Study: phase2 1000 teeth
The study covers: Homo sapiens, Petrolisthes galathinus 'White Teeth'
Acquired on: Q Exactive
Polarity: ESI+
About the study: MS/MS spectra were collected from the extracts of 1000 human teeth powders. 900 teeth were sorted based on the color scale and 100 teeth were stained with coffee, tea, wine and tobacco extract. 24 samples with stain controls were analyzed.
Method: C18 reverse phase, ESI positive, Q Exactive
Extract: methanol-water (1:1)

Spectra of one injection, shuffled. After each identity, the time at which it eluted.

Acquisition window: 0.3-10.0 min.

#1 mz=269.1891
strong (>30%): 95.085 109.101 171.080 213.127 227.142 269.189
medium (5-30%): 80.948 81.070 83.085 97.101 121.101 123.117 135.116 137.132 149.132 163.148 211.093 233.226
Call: Ion formula C19H25O+; adduct and structure open. tR 5.71 min.
Peak formulas, by exact mass: 81.070 C6H9+ (loss of C13H16O); 83.085 C6H11+ (loss of C13H14O); 95.085 C7H11+ (loss of C12H14O); 97.101 C7H13+ (loss of C12H12O); 109.101 C8H13+ (loss of C11H12O); 121.101 C9H13+ (loss of C10H12O); 123.117 C9H15+ (loss of C10H10O); 135.116 C10H15+ (loss of C9H10O); 137.132 C10H17+ (loss of C9H8O); 149.132 C11H17+ (loss of C8H8O); 163.148 C12H19+ (loss of C7H6O); 171.080 C12H11O+ (loss of C7H14); 213.127 C15H17O+ (loss of C4H8); 227.142 C16H19O+ (loss of C3H6); 269.189 precursor
Candidates for C19H24O [M+H]+, with the chance of each: CC1CCCC2(C)C1=CC(=O)c1cc(C(C)C)ccc12 (0.10); other (0.90)

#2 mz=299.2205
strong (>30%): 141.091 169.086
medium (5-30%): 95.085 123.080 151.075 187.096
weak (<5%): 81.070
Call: Likely formula C17H30O4 ([M+H]+, ion C17H31O4+). tR 5.54 min.
Peak formulas, by exact mass: 95.085 C7H11+; 123.080 C8H11O+ (loss of C9H20O3); 141.091 C8H13O2+ (loss of C9H18O2); 151.075 C9H11O2+ (loss of C8H20O2); 169.086 C9H13O3+ (loss of C8H18O); 187.096 C9H15O4+ (loss of C8H16)

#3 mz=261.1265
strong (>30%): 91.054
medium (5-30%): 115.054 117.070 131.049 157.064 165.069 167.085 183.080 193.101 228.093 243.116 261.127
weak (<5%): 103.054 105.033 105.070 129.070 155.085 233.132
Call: Ion formula C19H17O+; adduct and structure open. tR 5.34 min.
Peak formulas, by exact mass: 91.054 C7H7+ (loss of C12H10O); 115.054 C9H7+ (loss of C10H10O); 117.070 C9H9+ (loss of C10H8O); 129.070 C10H9+ (loss of C9H8O); 131.049 C9H7O+ (loss of C10H10); 155.085 C12H11+ (loss of C7H6O); 157.064 C11H9O+ (loss of C8H8); 165.069 C13H9+ (loss of C6H8O); 167.085 C13H11+ (loss of C6H6O); 183.080 C13H11O+ (loss of C6H6); 193.101 C15H13+ (loss of C4H4O); 243.116 C19H15+ (loss of H2O); 261.127 precursor

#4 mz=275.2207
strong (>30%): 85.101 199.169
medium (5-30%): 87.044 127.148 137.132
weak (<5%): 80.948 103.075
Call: Likely formula C15H30O4 ([M+H]+, ion C15H31O4+). Class: Fatty Acyls. tR 5.38 min.
Peak formulas, by exact mass: 85.101 C6H13+ (loss of C9H18O4); 87.044 C4H7O2+ (loss of C11H24O2); 103.075 C5H11O2+ (loss of C10H20O2); 127.148 C9H19+ (loss of C6H12O4); 137.132 C10H17+ (loss of C5H14O4); 199.169 C12H23O2+ (loss of C3H8O2)
Candidates for C15H30O4 [M+H]+, with the chance of each: COCCOCCOC(=O)C(C)(CC(C)C)C(C)C (0.17); 2-(2-methoxyethoxy)ethyl 2-tert-butyl-3,3-dimethylbutanoate, COCCOCCOC(=O)C(C(C)(C)C)C(C)(C)C (0.04); 2-(1-methoxyethoxy)ethyl 3,4-dimethyloctanoate, CCCCC(C)C(C)CC(=O)OCCOC(C)OC (0.04); other (0.75)

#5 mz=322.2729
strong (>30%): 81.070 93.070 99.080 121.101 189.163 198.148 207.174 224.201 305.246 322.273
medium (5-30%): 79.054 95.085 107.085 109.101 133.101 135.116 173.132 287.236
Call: Ion formula C20H36NO2+; adduct and structure open. tR 5.32 min.
Peak formulas, by exact mass: 79.054 C6H7+; 81.070 C6H9+; 93.070 C7H9+; 95.085 C7H11+; 99.080 C6H11O+; 107.085 C8H11+; 109.101 C8H13+; 121.101 C9H13+; 133.101 C10H13+ (loss of C10H23NO2); 135.116 C10H15+ (loss of C10H21NO2); 173.132 C13H17+ (loss of C7H19NO2); 189.163 C14H21+ (loss of C6H15NO2); 198.148 C11H20NO2+ (loss of C9H16); 207.174 C14H23O+ (loss of C6H13NO); 224.201 C14H26NO+ (loss of C6H10O); 287.236 C20H31O+ (loss of H2O + NH3); 305.246 C20H33O2+ (loss of NH3); 322.273 precursor

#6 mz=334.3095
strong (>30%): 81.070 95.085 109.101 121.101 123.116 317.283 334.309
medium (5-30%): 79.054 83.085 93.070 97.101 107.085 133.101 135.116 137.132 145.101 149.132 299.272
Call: Ion formula C22H40NO+; adduct and structure open. tR 5.65 min.
Peak formulas, by exact mass: 79.054 C6H7+; 81.070 C6H9+; 83.085 C6H11+; 93.070 C7H9+; 95.085 C7H11+; 97.101 C7H13+; 107.085 C8H11+; 109.101 C8H13+; 121.101 C9H13+; 123.116 C9H15+; 133.101 C10H13+; 135.116 C10H15+ (loss of C12H25NO); 137.132 C10H17+ (loss of C12H23NO); 145.101 C11H13+ (loss of C11H27NO); 149.132 C11H17+ (loss of C11H23NO); 299.272 C22H35+ (loss of H2O + NH3); 317.283 C22H37O+ (loss of NH3); 334.309 precursor

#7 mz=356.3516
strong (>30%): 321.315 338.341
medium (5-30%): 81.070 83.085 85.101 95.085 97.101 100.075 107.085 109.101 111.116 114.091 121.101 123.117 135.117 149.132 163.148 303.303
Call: Ion formula C22H46NO2+; adduct and structure open. tR 6.21 min.
Peak formulas, by exact mass: 81.070 C6H9+; 83.085 C6H11+; 85.101 C6H13+; 95.085 C7H11+; 97.101 C7H13+; 100.075 C5H10NO+; 107.085 C8H11+; 109.101 C8H13+; 111.116 C8H15+; 114.091 C6H12NO+; 121.101 C9H13+; 123.117 C9H15+; 135.117 C10H15+; 149.132 C11H17+; 163.148 C12H19+ (loss of C10H27NO2); 303.303 C22H39+ (loss of 2 H2O + NH3); 321.315 C22H41O+ (loss of H2O + NH3); 338.341 C22H44NO+ (loss of H2O)

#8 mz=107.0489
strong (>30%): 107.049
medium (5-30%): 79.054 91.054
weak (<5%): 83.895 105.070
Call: Ion formula C7H7O+; adduct and structure open. tR 6.06 min.
Peak formulas, by exact mass: 79.054 C6H7+ (loss of CO); 107.049 precursor

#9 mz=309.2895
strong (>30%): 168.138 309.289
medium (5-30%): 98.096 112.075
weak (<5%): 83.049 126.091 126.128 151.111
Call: Likely formula C19H36N2O ([M+H]+, ion C19H37N2O+). tR 6.30 min.
Peak formulas, by exact mass: 98.096 C6H12N+; 112.075 C6H10NO+ (loss of C13H27N); 126.091 C7H12NO+ (loss of C12H25N); 168.138 C10H18NO+ (loss of C9H19N); 309.289 precursor

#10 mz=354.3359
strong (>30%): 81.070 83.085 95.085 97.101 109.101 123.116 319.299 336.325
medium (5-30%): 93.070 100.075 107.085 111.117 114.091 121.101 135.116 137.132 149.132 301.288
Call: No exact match. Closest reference: FA 22:1 amide ([M+H]+ 338.3417), shifted by +15.9949 (+O). That gives C22H43NO2 ([M+H]+). The formula is firmer than the structure. tR 5.77 min.
Peak formulas, by exact mass: 81.070 C6H9+; 83.085 C6H11+; 93.070 C7H9+; 95.085 C7H11+; 97.101 C7H13+; 100.075 C5H10NO+; 107.085 C8H11+; 109.101 C8H13+; 111.117 C8H15+; 114.091 C6H12NO+; 121.101 C9H13+; 123.116 C9H15+; 135.116 C10H15+; 137.132 C10H17+; 149.132 C11H17+; 319.299 C22H39O+ (loss of H2O + NH3)

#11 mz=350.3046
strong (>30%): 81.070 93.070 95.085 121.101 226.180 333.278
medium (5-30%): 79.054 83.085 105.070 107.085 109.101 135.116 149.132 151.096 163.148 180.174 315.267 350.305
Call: Ion formula C22H40NO2+; adduct and structure open. tR 5.91 min.
Peak formulas, by exact mass: 79.054 C6H7+; 81.070 C6H9+; 83.085 C6H11+; 93.070 C7H9+; 95.085 C7H11+; 105.070 C8H9+; 107.085 C8H11+; 109.101 C8H13+; 121.101 C9H13+; 135.116 C10H15+; 149.132 C11H17+; 163.148 C12H19+ (loss of C10H21NO2); 180.174 C12H22N+ (loss of C10H18O2); 226.180 C13H24NO2+ (loss of C9H16); 315.267 C22H35O+ (loss of H2O + NH3); 333.278 C22H37O2+ (loss of NH3); 350.305 precursor
